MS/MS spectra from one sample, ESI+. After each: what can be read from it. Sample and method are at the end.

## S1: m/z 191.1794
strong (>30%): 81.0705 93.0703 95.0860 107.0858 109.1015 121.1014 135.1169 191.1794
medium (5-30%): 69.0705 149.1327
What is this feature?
Composition C14H23+; not identified further. Confidence 1.00. Retention 611 s.
Peaks: 69.0705: C5H9+ (loss of C9H14); 81.0705: C6H9+ (loss of C8H14); 93.0703: C7H9+ (loss of C7H14); 95.0860: C7H11+ (loss of C7H12); 107.0858: C8H11+ (loss of C6H12); 109.1015: C8H13+ (loss of C6H10); 121.1014: C9H13+ (loss of C5H10); 135.1169: C10H15+ (loss of C4H8); 149.1327: C11H17+ (loss of C3H6); 191.1794: precursor

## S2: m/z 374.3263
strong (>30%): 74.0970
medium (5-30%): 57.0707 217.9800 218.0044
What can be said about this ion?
Composition C21H44NO4+; not identified further. Confidence 0.95. Retention 613 s.
Peaks: 57.0707: C4H9+; 74.0970: C4H12N+
Ranked candidates for C21H40O4 [M+NH4]+: 0.12 [(Z)-Octadec-9-Enyl] (2r)-2,3-Bis(Oxidanyl)propanoate, CCCCCCCCC=CCCCCCCCCOC(=O)C(O)CO; 0.88 none of these

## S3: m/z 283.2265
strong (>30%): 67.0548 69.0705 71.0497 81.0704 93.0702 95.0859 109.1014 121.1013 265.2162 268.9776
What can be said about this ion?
Level 3: related to FA 18:2;O, with -CH2 (-14.0157 Da). That gives C17H30O3 ([M+H]+). Suggests one CH2 fewer (demethylated form or lower homolog). The link is tentative. Retention 620 s.
Peaks: 67.0548: C5H7+; 69.0705: C5H9+; 71.0497: C4H7O+; 81.0704: C6H9+; 93.0702: C7H9+ (loss of C10H22O3); 95.0859: C7H11+ (loss of C10H20O3); 109.1014: C8H13+ (loss of C9H18O3); 121.1013: C9H13+ (loss of C8H18O3); 265.2162: C17H29O2+ (loss of H2O)

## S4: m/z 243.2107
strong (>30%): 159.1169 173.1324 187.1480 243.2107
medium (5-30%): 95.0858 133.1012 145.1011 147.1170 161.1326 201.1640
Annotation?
Composition C18H27+; not identified further. Confidence 1.00. Retention 622 s.
Peaks: 95.0858: C7H11+ (loss of C11H16); 133.1012: C10H13+ (loss of C8H14); 145.1011: C11H13+ (loss of C7H14); 147.1170: C11H15+ (loss of C7H12); 159.1169: C12H15+ (loss of C6H12); 161.1326: C12H17+ (loss of C6H10); 173.1324: C13H17+ (loss of C5H10); 187.1480: C14H19+ (loss of C4H8); 201.1640: C15H21+ (loss of C3H6); 243.2107: precursor
Ranked candidates: 0.06 CC(=CCO)C1=CC2=C(CCCC1)CCCC2(C)C as [M+H-H2O]+; 0.04 CC1=CCC2(O)C(C)(C)C3CC1C2(C)CC3=C(C)C as [M+H-H2O]+; 0.03 C=C1C=C2CCC3CCCC2(C3C)C2C1C2(C)C as [M+H]+; 0.87 none of these

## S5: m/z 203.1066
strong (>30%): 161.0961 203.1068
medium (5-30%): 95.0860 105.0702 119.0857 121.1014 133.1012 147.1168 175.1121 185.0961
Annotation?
Composition C13H15O2+; not identified further. Confidence 1.00. Retention 622 s.
Peaks: 95.0860: C7H11+ (loss of C6H4O2); 105.0702: C8H9+ (loss of C5H6O2); 119.0857: C9H11+ (loss of C4H4O2); 121.1014: C9H13+ (loss of C4H2O2); 133.1012: C10H13+ (loss of C3H2O2); 147.1168: C11H15+ (loss of C2O2); 161.0961: C11H13O+ (loss of C2H2O); 175.1121: C12H15O+ (loss of CO); 185.0961: C13H13O+ (loss of H2O); 203.1068: precursor

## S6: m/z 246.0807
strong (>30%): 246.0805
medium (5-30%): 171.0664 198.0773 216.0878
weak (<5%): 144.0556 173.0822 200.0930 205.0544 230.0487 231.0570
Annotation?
Ion C11H12N5S+, likely [M+H]+ of C11H11N5S; structure open. Confidence 0.97. Retention 630 s.
Peaks: 144.0556: C8H6N3+ (loss of C3H6N2S); 171.0664: C9H7N4+ (loss of C2H5NS); 173.0822: C9H9N4+ (loss of C2H3NS); 198.0773: C10H8N5+ (loss of CH4S); 200.0930: C10H10N5+ (loss of CH2S); 205.0544: C9H9N4S+ (loss of C2H3N); 231.0570: C10H9N5S+•; 246.0805: precursor

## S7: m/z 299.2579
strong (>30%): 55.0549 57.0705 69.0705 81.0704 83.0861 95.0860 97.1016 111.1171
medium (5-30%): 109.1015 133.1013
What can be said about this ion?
Composition C18H35O3+; not identified further. Confidence 1.00. Retention 628 s.
Peaks: 55.0549: C4H7+; 57.0705: C4H9+; 69.0705: C5H9+; 81.0704: C6H9+; 83.0861: C6H11+; 95.0860: C7H11+; 97.1016: C7H13+; 109.1015: C8H13+ (loss of C10H22O3); 111.1171: C8H15+ (loss of C10H20O3); 133.1013: C10H13+ (loss of C8H22O3)

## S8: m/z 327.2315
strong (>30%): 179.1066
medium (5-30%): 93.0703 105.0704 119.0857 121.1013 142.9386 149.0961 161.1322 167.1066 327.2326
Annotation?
Composition C22H31O2+; not identified further. Confidence 0.95. Retention 606 s.
Peaks: 93.0703: C7H9+; 105.0704: C8H9+; 119.0857: C9H11+; 121.1013: C9H13+; 149.0961: C10H13O+ (loss of C12H18O); 161.1322: C12H17+ (loss of C10H14O2); 167.1066: C10H15O2+ (loss of C12H16); 179.1066: C11H15O2+ (loss of C11H16); 327.2326: precursor

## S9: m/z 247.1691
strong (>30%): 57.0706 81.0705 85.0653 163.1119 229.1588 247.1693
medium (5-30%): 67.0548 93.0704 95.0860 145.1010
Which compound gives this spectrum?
Composition C16H23O2+; not identified further. Confidence 0.99. Retention 634 s.
Peaks: 57.0706: C4H9+ (loss of C12H14O2); 67.0548: C5H7+ (loss of C11H16O2); 81.0705: C6H9+ (loss of C10H14O2); 85.0653: C5H9O+ (loss of C11H14O); 93.0704: C7H9+ (loss of C9H14O2); 95.0860: C7H11+ (loss of C9H12O2); 145.1010: C11H13+ (loss of C5H10O2); 163.1119: C11H15O+ (loss of C5H8O); 229.1588: C16H21O+ (loss of H2O); 247.1693: precursor

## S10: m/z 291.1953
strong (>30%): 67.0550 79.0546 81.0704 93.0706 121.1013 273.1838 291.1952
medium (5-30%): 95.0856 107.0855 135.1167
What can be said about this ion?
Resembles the [M+H-H2O]+ spectrum of FA 18:3;O (m/z 277.2162); the precursor differs by +O -H2. That gives C18H27O3+. Most simply CH2 oxidized to a carbonyl, position undetermined. The scaffold is a hypothesis. Retention 618 s.
Peaks: 67.0550: C5H7+; 79.0546: C6H7+; 81.0704: C6H9+; 93.0706: C7H9+ (loss of C11H18O3); 95.0856: C7H11+ (loss of C11H16O3); 107.0855: C8H11+ (loss of C10H16O3); 121.1013: C9H13+ (loss of C9H14O3); 135.1167: C10H15+ (loss of C8H12O3); 291.1952: precursor

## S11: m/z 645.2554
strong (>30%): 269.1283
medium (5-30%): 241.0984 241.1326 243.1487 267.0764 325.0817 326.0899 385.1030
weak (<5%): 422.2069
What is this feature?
Ion C34H37N4O9+, likely [M+H]+ of C34H36N4O9; structure open. Confidence 0.93. Retention 616 s.
Peaks: 241.0984: C14H13N2O2+; 267.0764: C15H11N2O3+; 269.1283: C16H17N2O2+; 385.1030: C19H17N2O7+

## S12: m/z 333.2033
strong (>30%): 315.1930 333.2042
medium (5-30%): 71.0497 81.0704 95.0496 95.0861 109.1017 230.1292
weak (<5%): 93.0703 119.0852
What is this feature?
Composition C18H30NaO4+; not identified further. This ion alone may not settle the call. Confidence 0.97. Retention 625 s.
Peaks: 71.0497: C4H7O+; 81.0704: C6H9+; 93.0703: C7H9+; 95.0496: C6H7O+; 95.0861: C7H11+; 109.1017: C8H13+; 119.0852: C9H11+; 315.1930: C18H28NaO3+ (loss of H2O); 333.2042: precursor

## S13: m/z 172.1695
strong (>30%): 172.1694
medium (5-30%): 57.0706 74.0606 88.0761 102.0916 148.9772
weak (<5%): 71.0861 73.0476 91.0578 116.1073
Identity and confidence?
Ion C10H22NO+, likely [M+H]+ of C10H21NO; structure open. Confidence 0.96. Retention 608 s.
Peaks: 57.0706: C4H9+ (loss of C6H13NO); 71.0861: C5H11+ (loss of C5H11NO); 74.0606: C3H8NO+ (loss of C7H14); 88.0761: C4H10NO+ (loss of C6H12); 102.0916: C5H12NO+ (loss of C5H10); 116.1073: C6H14NO+ (loss of C4H8); 172.1694: precursor
Ranked candidates for C10H21NO [M+H]+: 0.21 Decanamide, CCCCCCCCCC(N)=O; 0.79 none of these

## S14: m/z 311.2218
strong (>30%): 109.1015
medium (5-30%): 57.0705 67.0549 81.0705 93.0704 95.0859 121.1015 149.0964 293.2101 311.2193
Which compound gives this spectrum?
Composition C18H31O4+; not identified further. Confidence 1.00. Retention 623 s.
Peaks: 57.0705: C4H9+; 67.0549: C5H7+; 81.0705: C6H9+; 93.0704: C7H9+; 95.0859: C7H11+; 109.1015: C8H13+; 121.1015: C9H13+ (loss of C9H18O4); 149.0964: C10H13O+ (loss of C8H18O3); 311.2193: precursor

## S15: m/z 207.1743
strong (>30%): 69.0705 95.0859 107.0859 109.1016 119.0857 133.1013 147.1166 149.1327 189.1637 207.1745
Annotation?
Composition C14H23O+; not identified further. Confidence 1.00. Retention 627 s.
Peaks: 69.0705: C5H9+ (loss of C9H14O); 95.0859: C7H11+ (loss of C7H12O); 107.0859: C8H11+ (loss of C6H12O); 109.1016: C8H13+ (loss of C6H10O); 119.0857: C9H11+ (loss of C5H12O); 133.1013: C10H13+ (loss of C4H10O); 147.1166: C11H15+ (loss of C3H8O); 149.1327: C11H17+ (loss of C3H6O); 189.1637: C14H21+ (loss of H2O); 207.1745: precursor

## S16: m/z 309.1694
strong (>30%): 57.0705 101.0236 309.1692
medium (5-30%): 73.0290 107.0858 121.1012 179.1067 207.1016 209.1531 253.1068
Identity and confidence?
Composition C17H25O5+; not identified further. Confidence 1.00. Retention 634 s.
Peaks: 57.0705: C4H9+; 73.0290: C3H5O2+; 101.0236: C4H5O3+; 107.0858: C8H11+; 121.1012: C9H13+ (loss of C8H12O5); 179.1067: C11H15O2+ (loss of C6H10O3); 207.1016: C12H15O3+ (loss of C5H10O2); 209.1531: C13H21O2+ (loss of C4H4O3); 253.1068: C13H17O5+ (loss of C4H8); 309.1692: precursor

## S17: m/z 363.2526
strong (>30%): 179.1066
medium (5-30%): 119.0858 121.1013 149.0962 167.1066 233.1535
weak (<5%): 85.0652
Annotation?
Composition C22H35O4+; not identified further. Confidence 0.99. Retention 610 s.
Peaks: 85.0652: C5H9O+; 119.0858: C9H11+; 121.1013: C9H13+; 149.0962: C10H13O+; 167.1066: C10H15O2+ (loss of C12H20O2); 179.1066: C11H15O2+ (loss of C11H20O2); 233.1535: C15H21O2+ (loss of C7H14O2)

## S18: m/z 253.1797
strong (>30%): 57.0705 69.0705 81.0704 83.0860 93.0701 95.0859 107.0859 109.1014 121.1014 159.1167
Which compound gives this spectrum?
Ion C15H25O3+, likely [M+H]+ of C15H24O3; structure open. Confidence 0.91. Retention 625 s.
Peaks: 57.0705: C4H9+ (loss of C11H16O3); 69.0705: C5H9+ (loss of C10H16O3); 81.0704: C6H9+ (loss of C9H16O3); 83.0860: C6H11+ (loss of C9H14O3); 93.0701: C7H9+ (loss of C8H16O3); 95.0859: C7H11+ (loss of C8H14O3); 107.0859: C8H11+ (loss of C7H14O3); 109.1014: C8H13+ (loss of C7H12O3); 121.1014: C9H13+ (loss of C6H12O3); 159.1167: C12H15+ (loss of C3H10O3)
Ranked candidates for C15H24O3 [M+H]+: 0.15 tricinonoic acid, C=C(C=CC(CCC(C)=O)C(C)C)CCC(=O)O; 0.08 7-methylidene-10-oxo-4-propan-2-ylundec-5-enoic acid, C=C(C=CC(CCC(=O)O)C(C)C)CCC(C)=O; 0.77 none of these

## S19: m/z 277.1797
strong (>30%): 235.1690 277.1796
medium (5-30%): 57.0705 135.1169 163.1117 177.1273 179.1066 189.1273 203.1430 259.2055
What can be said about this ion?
Composition C17H25O3+; not identified further. Confidence 0.99. Retention 619 s.
Peaks: 57.0705: C4H9+; 135.1169: C10H15+ (loss of C7H10O3); 163.1117: C11H15O+ (loss of C6H10O2); 177.1273: C12H17O+ (loss of C5H8O2); 179.1066: C11H15O2+ (loss of C6H10O); 189.1273: C13H17O+ (loss of C4H8O2); 203.1430: C14H19O+ (loss of C3H6O2); 235.1690: C15H23O2+ (loss of C2H2O); 277.1796: precursor

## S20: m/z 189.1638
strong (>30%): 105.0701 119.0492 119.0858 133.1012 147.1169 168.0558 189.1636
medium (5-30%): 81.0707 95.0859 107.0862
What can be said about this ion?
Composition C14H21+; not identified further. Confidence 1.00. Retention 629 s.
Peaks: 81.0707: C6H9+ (loss of C8H12); 95.0859: C7H11+ (loss of C7H10); 105.0701: C8H9+ (loss of C6H12); 107.0862: C8H11+ (loss of C6H10); 119.0858: C9H11+ (loss of C5H10); 133.1012: C10H13+ (loss of C4H8); 147.1169: C11H15+ (loss of C3H6); 189.1636: precursor

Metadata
Organism or sample type: Mastigocladus laminosus SAG 4.840
MS platform: Q Exactive HF
Preparation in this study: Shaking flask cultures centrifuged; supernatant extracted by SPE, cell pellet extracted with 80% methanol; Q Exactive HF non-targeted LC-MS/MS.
Study design: Twenty cyanobacterial strains were grown in shaking flasks to build reference metabolomes for microbeMASST. Supernatants were extracted by solid phase extraction and cell pellets with 80% methanol, so each strain is measured in two extract types.
Extract: solid phase extraction
Setting: shaking flask culture
Material: culture supernatant
Dataset: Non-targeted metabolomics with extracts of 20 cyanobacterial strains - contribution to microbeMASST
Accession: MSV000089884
